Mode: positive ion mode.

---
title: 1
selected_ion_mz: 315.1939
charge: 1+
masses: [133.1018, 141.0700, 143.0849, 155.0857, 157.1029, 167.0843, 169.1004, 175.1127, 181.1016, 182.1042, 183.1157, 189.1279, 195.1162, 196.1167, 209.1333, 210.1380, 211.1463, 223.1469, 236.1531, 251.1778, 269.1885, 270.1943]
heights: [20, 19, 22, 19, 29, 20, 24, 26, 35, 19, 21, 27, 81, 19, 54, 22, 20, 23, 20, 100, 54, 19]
annotation: [null, "C11H9+", "C11H11+", "C12H11+", null, "C13H11+", "C13H13+", null, null, null, "C14H15+", null, "C15H15+", null, null, null, "C16H19+", "C17H19+ (loss of C3H8O3)", null, "C19H23+ (loss of CH2O2 + H2O)", "C19H25O+ (loss of CH2O2)", null]
Ion formula C20H27O3+; adduct and structure open. Elutes at 2.5 min.

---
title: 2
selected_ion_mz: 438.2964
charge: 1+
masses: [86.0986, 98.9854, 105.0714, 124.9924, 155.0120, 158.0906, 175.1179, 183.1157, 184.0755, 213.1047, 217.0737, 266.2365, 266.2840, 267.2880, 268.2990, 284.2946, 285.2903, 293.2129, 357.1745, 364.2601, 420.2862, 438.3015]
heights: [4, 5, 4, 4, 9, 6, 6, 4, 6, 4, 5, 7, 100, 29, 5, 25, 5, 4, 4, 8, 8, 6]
annotation: [null, null, null, null, null, null, null, "C14H15+", null, null, null, null, "C18H36N+", null, "C18H38N+", "C18H38NO+", null, null, null, "C18H39NO4P+ (loss of C3H6O2)", "C21H43NO5P+ (loss of H2O)", null]
Ion C21H45NO6P+, likely [M+H]+ of C21H44NO6P; structure open. Class: Glycerophospholipids. Elutes at 3.7 min.

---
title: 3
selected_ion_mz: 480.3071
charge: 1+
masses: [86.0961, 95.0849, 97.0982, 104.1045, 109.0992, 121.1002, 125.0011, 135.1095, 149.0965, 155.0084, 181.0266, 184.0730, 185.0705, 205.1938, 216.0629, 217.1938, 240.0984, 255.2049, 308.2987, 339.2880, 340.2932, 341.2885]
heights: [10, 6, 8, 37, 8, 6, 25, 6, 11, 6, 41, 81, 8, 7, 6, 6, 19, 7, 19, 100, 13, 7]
annotation: ["C5H12N+", "C7H11+", null, null, null, "C9H13+", null, null, null, null, null, "C5H15NO4P+", null, "C15H25+", "C5H15NO6P+", "C16H25+", "C8H19NO5P+", null, null, "C21H39O3+", null, null]
Ion formula C23H47NO7P+; adduct and structure open. Class: Glycerophospholipids. Elutes at 3.7 min.

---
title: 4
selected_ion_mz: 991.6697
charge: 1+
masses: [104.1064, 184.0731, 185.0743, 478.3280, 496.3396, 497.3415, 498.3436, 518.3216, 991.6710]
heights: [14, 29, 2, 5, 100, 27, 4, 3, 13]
annotation: ["C5H14NO+", "C5H15NO4P+", null, null, null, null, null, null, "C48H101N2O14P2+ (precursor)"]
Ion formula C48H101N2O14P2+; adduct and structure open. Class: Glycerophospholipids. Elutes at 3.6 min.

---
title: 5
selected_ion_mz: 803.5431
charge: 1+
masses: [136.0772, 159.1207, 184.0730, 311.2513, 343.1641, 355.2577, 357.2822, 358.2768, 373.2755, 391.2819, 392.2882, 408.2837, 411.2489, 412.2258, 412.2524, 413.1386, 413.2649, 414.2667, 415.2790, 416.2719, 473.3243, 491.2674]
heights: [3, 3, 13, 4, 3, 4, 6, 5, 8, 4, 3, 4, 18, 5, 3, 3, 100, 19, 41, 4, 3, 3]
annotation: [null, null, "C9H12O4+•", null, null, "C22H36NaO2+", null, null, null, null, null, null, null, null, null, null, null, null, "C24H40NaO4+", null, null, null]
Ion formula C48H76NaO8+; adduct and structure open. Class: Steroids and steroid derivatives. Elutes at 2.9 min.

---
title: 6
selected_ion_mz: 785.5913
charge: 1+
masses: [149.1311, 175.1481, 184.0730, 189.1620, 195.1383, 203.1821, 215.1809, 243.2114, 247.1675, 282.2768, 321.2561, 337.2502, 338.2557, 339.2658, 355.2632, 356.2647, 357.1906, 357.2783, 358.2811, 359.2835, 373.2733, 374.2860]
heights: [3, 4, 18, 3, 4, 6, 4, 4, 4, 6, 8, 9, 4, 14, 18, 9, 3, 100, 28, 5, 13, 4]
annotation: [null, null, "C9H12O4+•", null, null, null, null, null, null, null, "C24H33+", "C24H33O+", null, "C24H35O+", "C24H35O2+", null, null, "C24H37O2+", null, null, "C24H37O3+", null]
Ion formula C48H81O8+; adduct and structure open. Class: Steroids and steroid derivatives. Elutes at 3.3 min.
Chance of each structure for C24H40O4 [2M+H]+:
Deoxycholic acid, CC(CCC(=O)O)C1CCC2C3CCC4CC(O)CCC4(C)C3CC(O)C12C 30%
ChenoDeoxyCholic acid, CC(CCC(=O)O)C1CCC2C3C(O)CC4CC(O)CCC4(C)C3CCC12C 13%
Hyodeoxycholic acid, CC(CCC(=O)O)C1CCC2C3CC(O)C4CC(O)CCC4(C)C3CCC12C 5%
CC(CCC(=O)O)C1CCC2C3CCC4CC(O)CCC4(C)C3C(O)CC12C 4%
1beta,3alpha-Dihydroxy-5beta-cholan-24-oic Acid, CC(CCC(=O)O)C1CCC2C3CCC4CC(O)CC(O)C4(C)C3CCC12C 3%
none of these 45%

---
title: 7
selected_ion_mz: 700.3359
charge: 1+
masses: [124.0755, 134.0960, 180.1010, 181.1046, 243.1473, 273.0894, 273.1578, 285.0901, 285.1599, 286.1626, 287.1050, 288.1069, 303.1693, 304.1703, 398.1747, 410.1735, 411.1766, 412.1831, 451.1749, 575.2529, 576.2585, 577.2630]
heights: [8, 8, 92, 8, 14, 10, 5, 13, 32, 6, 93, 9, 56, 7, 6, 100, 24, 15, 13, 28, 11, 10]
annotation: ["C7H10NO+", "C9H12N+", "C10H14NO2+", null, "C15H19N2O+", null, "C16H21N2O2+", null, null, null, null, null, "C17H23N2O3+", null, null, "C19H28N3O5S+", null, null, null, null, null, null]
Ion C35H50N5O8S+, likely [M+H]+ of C35H49N5O8S; structure open. Class: Tetrapyrroles and derivatives. Elutes at 2.3 min.
Chance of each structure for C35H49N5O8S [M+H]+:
CCC1=C(C)C(Cc2[nH]c(Cc3[nH]c(CC4NC(=O)C(C)=C4CC)c(C)c3CCC(=O)O)c(CCC(=O)NCCS(=O)(=O)O)c2C)NC1=O (in silico) 6%
CCC1=C(C)C(Cc2[nH]c(Cc3[nH]c(CC4NC(=O)C(C)=C4CC)c(C)c3CCC(=O)NCCS(=O)(=O)O)c(CCC(=O)O)c2C)NC1=O (in silico) 5%
none of these 89%

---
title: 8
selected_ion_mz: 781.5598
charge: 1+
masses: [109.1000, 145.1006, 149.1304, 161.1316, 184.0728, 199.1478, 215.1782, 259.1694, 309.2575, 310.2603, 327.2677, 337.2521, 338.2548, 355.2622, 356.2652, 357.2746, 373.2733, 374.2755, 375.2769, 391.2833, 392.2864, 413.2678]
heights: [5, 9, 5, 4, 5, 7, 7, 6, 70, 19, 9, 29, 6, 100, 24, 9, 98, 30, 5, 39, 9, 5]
annotation: ["C8H13+", "C11H13+", null, null, null, "C15H19+", "C16H23+", "C17H23O2+", "C23H33+", null, "C23H35O+", "C24H33O+", null, "C24H35O2+", null, null, "C24H37O3+", null, null, "C24H39O4+", null, "C26H37O4+"]
Ion formula C48H77O8+; adduct and structure open. Class: Steroids and steroid derivatives. Elutes at 3.0 min.

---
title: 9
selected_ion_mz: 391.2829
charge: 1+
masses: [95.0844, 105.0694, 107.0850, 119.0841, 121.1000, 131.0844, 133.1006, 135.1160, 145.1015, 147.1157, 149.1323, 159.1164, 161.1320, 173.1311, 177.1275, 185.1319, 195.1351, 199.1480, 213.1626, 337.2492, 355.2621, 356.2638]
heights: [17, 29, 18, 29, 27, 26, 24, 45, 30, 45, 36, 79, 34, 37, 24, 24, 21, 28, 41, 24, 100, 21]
annotation: ["C7H11+", "C8H9+", "C8H11+", "C9H11+", "C9H13+", "C10H11+", "C10H13+", "C10H15+", null, "C11H15+", "C11H17+", "C12H15+", "C12H17+", "C13H17+", "C12H17O+", "C14H17+", null, "C15H19+", "C16H21+", "C24H33O+ (loss of 3 H2O)", "C24H35O2+ (loss of 2 H2O)", null]
Ion C24H39O4+, likely [M+H]+ of C24H38O4; structure open. Class: Steroids and steroid derivatives. Elutes at 2.4 min.
Chance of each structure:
CC(CCC(=O)O)C1CCC2C3CC(=O)C4CC(O)CCC4(C)C3CCC12C as [M+H]+ 16%
3beta,7beta-Dihydroxychol-5-en-24-oic Acid, CC(CCC(=O)O)C1CCC2C3C(O)C=C4CC(O)CCC4(C)C3CCC12C as [M+H]+ 6%
Muricholic acid, CC(CCC(=O)O)C1CCC2C3C(O)C(O)C4CC(O)CCC4(C)C3CCC12C as [M+H-H2O]+ 4%
12alpha-hydroxy-3-oxo-5beta-cholan-24-oate, CC(CCC(=O)O)C1CCC2C3CCC4CC(=O)CCC4(C)C3CC(O)C12C as [M+H]+ 4%
none of these 70%

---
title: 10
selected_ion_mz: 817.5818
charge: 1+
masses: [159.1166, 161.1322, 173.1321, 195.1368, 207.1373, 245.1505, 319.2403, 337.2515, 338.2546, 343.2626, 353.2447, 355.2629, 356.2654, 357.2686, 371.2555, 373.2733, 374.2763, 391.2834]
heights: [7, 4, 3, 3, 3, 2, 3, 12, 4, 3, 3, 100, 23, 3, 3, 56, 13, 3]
annotation: ["C12H15+", null, null, null, null, null, null, "C24H33O+", null, null, null, "C24H35O2+", null, null, null, "C24H37O3+", null, null]
Ion formula C48H81O10+; adduct and structure open. Class: Steroids and steroid derivatives. Elutes at 2.5 min.
Chance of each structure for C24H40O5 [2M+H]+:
cholic acid, CC(CCC(=O)O)C1CCC2C3C(O)CC4CC(O)CCC4(C)C3CC(O)C12C 30%
none of these 70%

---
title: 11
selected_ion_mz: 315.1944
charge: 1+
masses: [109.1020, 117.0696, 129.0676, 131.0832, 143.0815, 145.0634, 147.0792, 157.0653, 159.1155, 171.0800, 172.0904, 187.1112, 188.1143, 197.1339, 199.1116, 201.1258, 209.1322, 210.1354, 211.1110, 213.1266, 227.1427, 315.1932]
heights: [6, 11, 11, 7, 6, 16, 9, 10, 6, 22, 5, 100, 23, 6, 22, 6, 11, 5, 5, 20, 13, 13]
annotation: [null, "C9H9+", null, null, null, "C10H9O+", "C10H11O+", null, "C12H15+", "C12H11O+", null, "C13H15O+", null, null, "C14H15O+", null, "C16H17+", null, "C15H15O+", "C15H17O+", "C16H19O+ (loss of C4H8O2)", "C20H27O3+ (precursor)"]
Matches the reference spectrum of 1,4a-dimethyl-9-oxo-7-propan-2-yl-3,4,10,10a-tetrahydro-2H-phenanthrene-1-carboxylic acid. Formula C20H26O3, ion [M+H]+, structure CC(C)c1ccc2c(c1)C(=O)CC1C(C)(C(=O)O)CCCC21C. Compound class: Prenol lipids. Elutes at 3.5 min.

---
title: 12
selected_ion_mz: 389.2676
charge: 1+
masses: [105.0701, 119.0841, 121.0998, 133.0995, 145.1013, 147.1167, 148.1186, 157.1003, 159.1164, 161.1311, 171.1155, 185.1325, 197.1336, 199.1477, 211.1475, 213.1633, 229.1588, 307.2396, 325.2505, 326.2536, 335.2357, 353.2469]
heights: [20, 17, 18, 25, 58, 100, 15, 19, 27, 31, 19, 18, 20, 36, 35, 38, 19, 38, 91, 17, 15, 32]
annotation: ["C8H9+", "C9H11+", "C9H13+", null, "C11H13+", "C11H15+", null, "C12H13+", "C12H15+", "C12H17+", "C13H15+", "C14H17+", null, "C15H19+", "C16H19+", "C16H21+", "C16H21O+", "C23H31+ (loss of CH6O4)", "C23H33O+ (loss of CH2O2 + H2O)", null, "C24H31O+ (loss of 3 H2O)", "C24H33O2+ (loss of 2 H2O)"]
Ion formula C24H37O4+; adduct and structure open. Class: Steroids and steroid derivatives. Elutes at 3.1 min.

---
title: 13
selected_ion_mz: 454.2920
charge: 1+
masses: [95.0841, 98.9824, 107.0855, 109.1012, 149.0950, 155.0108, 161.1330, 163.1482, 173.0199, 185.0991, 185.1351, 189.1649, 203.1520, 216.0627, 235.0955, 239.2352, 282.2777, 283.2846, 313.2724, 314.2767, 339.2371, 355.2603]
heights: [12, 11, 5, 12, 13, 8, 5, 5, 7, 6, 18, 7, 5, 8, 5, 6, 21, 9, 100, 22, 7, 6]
annotation: ["C7H11+", null, "C8H11+", "C8H13+", "C10H13O+", null, null, "C12H19+", "C3H10O6P+", null, null, null, null, "C5H15NO6P+", "C13H15O4+", "C16H31O+", "C18H36NO+", null, "C19H37O3+", null, null, "C17H40O5P+ (loss of C4H5NO2)"]
LPE 16:0, C21H44NO7P, [M+H]+; lysophosphatidylethanolamine by its class-specific fragments. Branching and the place of the chain on the backbone are not determined. Elutes at 3.6 min.

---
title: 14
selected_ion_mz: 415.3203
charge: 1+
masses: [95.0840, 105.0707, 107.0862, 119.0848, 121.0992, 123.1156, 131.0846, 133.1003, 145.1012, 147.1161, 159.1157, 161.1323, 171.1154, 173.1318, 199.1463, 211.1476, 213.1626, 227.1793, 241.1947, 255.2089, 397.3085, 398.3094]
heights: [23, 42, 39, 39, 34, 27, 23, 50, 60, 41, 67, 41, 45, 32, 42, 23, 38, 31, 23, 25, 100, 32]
annotation: [null, null, null, "C9H11+", null, "C9H15+", "C10H11+", "C10H13+", "C11H13+", "C11H15+", "C12H15+", "C12H17+", "C13H15+", "C13H17+", "C15H19+", "C16H19+", "C16H21+", "C17H23+", "C18H25+", "C19H27+", "C27H41O2+ (loss of H2O)", null]
Ion formula C27H43O3+; adduct and structure open. Class: Steroids and steroid derivatives. Elutes at 2.6 min.

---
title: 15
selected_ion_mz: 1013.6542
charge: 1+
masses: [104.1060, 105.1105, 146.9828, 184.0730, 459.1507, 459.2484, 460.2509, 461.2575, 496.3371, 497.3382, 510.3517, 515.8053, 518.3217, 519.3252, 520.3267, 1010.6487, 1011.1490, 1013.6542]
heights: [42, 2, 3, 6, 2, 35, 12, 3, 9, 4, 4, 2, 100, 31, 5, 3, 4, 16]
annotation: ["C5H14NO+", null, null, null, null, null, null, null, null, null, null, null, null, null, null, null, null, "C48H100N2NaO14P2+ (precursor)"]
Ion formula C48H100N2NaO14P2+; adduct and structure open. Class: Glycerophospholipids. Elutes at 3.6 min.

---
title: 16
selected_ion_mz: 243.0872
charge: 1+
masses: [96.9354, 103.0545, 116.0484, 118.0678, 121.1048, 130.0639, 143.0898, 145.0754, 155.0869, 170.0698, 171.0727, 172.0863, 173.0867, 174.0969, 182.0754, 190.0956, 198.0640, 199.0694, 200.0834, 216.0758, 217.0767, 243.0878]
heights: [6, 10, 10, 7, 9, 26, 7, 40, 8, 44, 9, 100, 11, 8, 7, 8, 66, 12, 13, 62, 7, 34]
annotation: [null, "C8H7+", null, null, null, "C9H8N+", null, "C9H9N2+ (loss of C3H2N2O2)", null, "C10H8N3+ (loss of C2H3NO2)", null, "C10H10N3+ (loss of C2HNO2)", null, null, null, null, "C11H8N3O+ (loss of CH3NO)", null, null, "C11H10N3O2+ (loss of HCN)", null, "C12H11N4O2+ (precursor)"]
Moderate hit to lumichrome, Cc1cc2nc3nc(O)nc(O)c3nc2cc1C; C12H10N4O2 as [M+H]+. The formula is firmer than the structure. (Organoheterocyclic compounds > Pteridines and derivatives). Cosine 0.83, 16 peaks. Elutes at 2.1 min.

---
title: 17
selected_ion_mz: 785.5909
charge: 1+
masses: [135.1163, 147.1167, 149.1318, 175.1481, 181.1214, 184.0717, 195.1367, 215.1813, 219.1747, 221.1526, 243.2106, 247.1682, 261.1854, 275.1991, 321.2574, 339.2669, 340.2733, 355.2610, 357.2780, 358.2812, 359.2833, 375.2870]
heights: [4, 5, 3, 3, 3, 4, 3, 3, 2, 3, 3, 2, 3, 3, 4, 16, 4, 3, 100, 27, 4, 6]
annotation: [null, "C11H15+", null, null, null, null, null, null, null, null, null, null, null, null, null, "C24H35O+", null, null, "C24H37O2+", null, null, "C24H39O3+"]
Ion formula C48H81O8+; adduct and structure open. Class: Steroids and steroid derivatives. Elutes at 2.9 min.
Chance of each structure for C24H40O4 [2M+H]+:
Deoxycholic acid, CC(CCC(=O)O)C1CCC2C3CCC4CC(O)CCC4(C)C3CC(O)C12C 30%
ChenoDeoxyCholic acid, CC(CCC(=O)O)C1CCC2C3C(O)CC4CC(O)CCC4(C)C3CCC12C 13%
Hyodeoxycholic acid, CC(CCC(=O)O)C1CCC2C3CC(O)C4CC(O)CCC4(C)C3CCC12C 5%
CC(CCC(=O)O)C1CCC2C3CCC4CC(O)CCC4(C)C3C(O)CC12C 4%
1beta,3alpha-Dihydroxy-5beta-cholan-24-oic Acid, CC(CCC(=O)O)C1CCC2C3CCC4CC(O)CC(O)C4(C)C3CCC12C 3%
none of these 45%

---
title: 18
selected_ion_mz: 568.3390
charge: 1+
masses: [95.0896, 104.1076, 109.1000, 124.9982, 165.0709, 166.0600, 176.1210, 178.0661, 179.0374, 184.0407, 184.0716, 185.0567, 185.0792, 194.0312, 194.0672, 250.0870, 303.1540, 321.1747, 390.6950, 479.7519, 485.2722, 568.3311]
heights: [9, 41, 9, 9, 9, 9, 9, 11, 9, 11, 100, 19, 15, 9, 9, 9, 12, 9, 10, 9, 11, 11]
annotation: [null, null, "C8H13+", null, null, null, null, null, null, null, "C5H15NO4P+", "C5H14O5P+", "C9H13O4+", null, null, null, "C11H28O7P+", null, null, null, null, "C30H51NO7P+ (precursor)"]
[M+H]+ of LPC 22:6, C30H50NO7P (rule-based lipid annotation). Double-bond position and branching are not determined. Elutes at 3.4 min.

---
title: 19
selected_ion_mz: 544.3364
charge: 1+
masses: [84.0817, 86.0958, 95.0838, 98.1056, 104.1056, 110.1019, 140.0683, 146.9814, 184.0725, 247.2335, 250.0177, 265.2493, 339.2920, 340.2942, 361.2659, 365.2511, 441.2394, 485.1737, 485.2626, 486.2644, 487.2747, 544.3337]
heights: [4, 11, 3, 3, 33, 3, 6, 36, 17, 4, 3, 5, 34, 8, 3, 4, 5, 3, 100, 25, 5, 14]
annotation: [null, "C5H12N+", null, null, "C5H14NO+", null, "C5H11NNaO2+", "C2H5NaO4P+", null, null, null, "C16H34NaO+", "C24H37N+•", null, null, null, null, null, "C23H43NaO7P+ (loss of C3H9N)", null, "C23H45NaO7P+ (loss of C3H7N)", "C26H52NNaO7P+ (precursor)"]
Ion C26H52NNaO7P+, likely [M+Na]+ of C26H52NO7P; structure open. Class: Glycerophospholipids. Elutes at 3.8 min.

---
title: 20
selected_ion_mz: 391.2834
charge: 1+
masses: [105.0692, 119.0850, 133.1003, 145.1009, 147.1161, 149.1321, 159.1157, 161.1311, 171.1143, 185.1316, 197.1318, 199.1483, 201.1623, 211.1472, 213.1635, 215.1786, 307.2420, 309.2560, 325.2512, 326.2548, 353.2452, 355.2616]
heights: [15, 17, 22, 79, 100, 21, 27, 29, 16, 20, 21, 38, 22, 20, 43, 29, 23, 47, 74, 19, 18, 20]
annotation: ["C8H9+", "C9H11+", "C10H13+", "C11H13+", "C11H15+", "C11H17+", "C12H15+", "C12H17+", null, "C14H17+", null, "C15H19+", "C15H21+", "C16H19+", "C16H21+", "C16H23+", null, "C23H33+ (loss of CH6O4)", null, null, null, "C24H35O2+ (loss of 2 H2O)"]
Tentative: 12-Ketolithocholic acid (C24H38O4, [M+H]+), CC(CCC(=O)O)C1CCC2C3CCC4CC(O)CCC4(C)C3CC(=O)C12C, or a close isomer. Belongs to Lipids and lipid-like molecules > Steroids and steroid derivatives. Elutes at 3.0 min.

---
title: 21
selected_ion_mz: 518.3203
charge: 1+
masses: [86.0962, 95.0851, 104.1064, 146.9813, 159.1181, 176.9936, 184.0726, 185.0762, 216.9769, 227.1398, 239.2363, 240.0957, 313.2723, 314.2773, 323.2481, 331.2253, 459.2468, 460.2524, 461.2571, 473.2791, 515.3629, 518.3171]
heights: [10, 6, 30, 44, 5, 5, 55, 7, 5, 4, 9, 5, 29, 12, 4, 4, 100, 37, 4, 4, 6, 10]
annotation: ["C5H12N+", "C7H11+", "C5H14NO+", "C2H5NaO4P+", null, null, null, null, null, null, "C16H31O+", null, "C19H37O3+", null, null, null, "C21H41NaO7P+ (loss of C3H9N)", null, null, null, null, "C24H50NNaO7P+ (precursor)"]
Lipid LPC 16:0 (C24H50NO7P, [M+Na]+); chains and positions are not fixed. Elutes at 3.5 min.

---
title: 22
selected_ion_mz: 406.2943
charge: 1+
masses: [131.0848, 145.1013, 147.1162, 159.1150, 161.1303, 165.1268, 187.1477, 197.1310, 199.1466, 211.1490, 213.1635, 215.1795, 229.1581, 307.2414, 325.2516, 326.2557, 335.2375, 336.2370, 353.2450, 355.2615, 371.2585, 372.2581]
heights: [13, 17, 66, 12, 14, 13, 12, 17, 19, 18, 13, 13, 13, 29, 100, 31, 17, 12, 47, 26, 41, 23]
annotation: ["C10H11+", "C11H13+", "C11H15+", "C12H15+", null, "C11H17O+", "C14H19+", "C15H17+", "C15H19+", null, "C16H21+", "C16H23+", "C16H21O+", "C23H31+ (loss of CH9NO4)", "C23H33O+ (loss of CH7NO3)", null, null, null, "C24H33O2+ (loss of 2 H2O + NH3)", null, "C24H35O3+ (loss of H2O + NH3)", null]
Ion C24H40NO4+, likely [M+NH4]+ of C24H36O4; structure open. Class: Steroids and steroid derivatives. Elutes at 3.1 min.
Chance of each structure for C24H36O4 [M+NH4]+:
3,12-Diketocholanic acid, CC(CCC(=O)O)C1CCC2C3CCC4CC(=O)CCC4(C)C3CC(=O)C12C 45%
3,7-Diketocholanic acid, CC(CCC(=O)O)C1CCC2C3C(=O)CC4CC(=O)CCC4(C)C3CCC12C 7%
none of these 48%

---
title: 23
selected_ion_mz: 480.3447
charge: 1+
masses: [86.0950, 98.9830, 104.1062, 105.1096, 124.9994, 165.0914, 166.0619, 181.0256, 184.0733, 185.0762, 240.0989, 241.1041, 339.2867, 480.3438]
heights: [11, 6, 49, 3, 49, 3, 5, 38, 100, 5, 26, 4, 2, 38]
annotation: [null, "H4O4P+", "C5H14NO+", null, "C2H6O4P+", null, "C5H13NO3P+", "C5H10O5P+", "C5H15NO4P+", null, "C8H19NO5P+", null, null, "C24H51NO6P+ (precursor)"]
Ion formula C24H51NO6P+; adduct and structure open. Class: Glycerophospholipids. Elutes at 3.8 min.

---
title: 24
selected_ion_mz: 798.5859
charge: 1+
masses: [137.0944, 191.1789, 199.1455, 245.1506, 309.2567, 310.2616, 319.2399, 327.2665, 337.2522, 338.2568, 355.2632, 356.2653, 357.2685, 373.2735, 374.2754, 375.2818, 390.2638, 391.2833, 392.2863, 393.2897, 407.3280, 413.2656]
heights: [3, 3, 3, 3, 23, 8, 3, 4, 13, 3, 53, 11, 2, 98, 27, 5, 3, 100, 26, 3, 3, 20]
annotation: [null, null, null, null, "C23H33+", null, null, null, "C24H33O+", null, "C24H35O2+", null, null, "C24H37O3+", null, null, null, "C24H39O4+", null, null, null, "C26H37O4+"]
Ion formula C48H80NO8+; adduct and structure open. Another ion of the same compound would help confirm this. Elutes at 3.0 min.

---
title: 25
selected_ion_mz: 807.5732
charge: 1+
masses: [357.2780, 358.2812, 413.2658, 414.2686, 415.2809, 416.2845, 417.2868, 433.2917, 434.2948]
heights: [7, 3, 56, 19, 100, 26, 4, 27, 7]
annotation: ["C24H37O2+", null, null, null, null, null, null, null, null]
Ion formula C48H80NaO8+; adduct and structure open. Class: Steroids and steroid derivatives. Elutes at 3.2 min.

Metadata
Sample origin: Mus musculus
MS platform: impact
Sample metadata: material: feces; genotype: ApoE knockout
Study: ApoE-Knockout Mice Hypoxia Antibiotics
Tags: Fecal, Mouse, Hypoxia
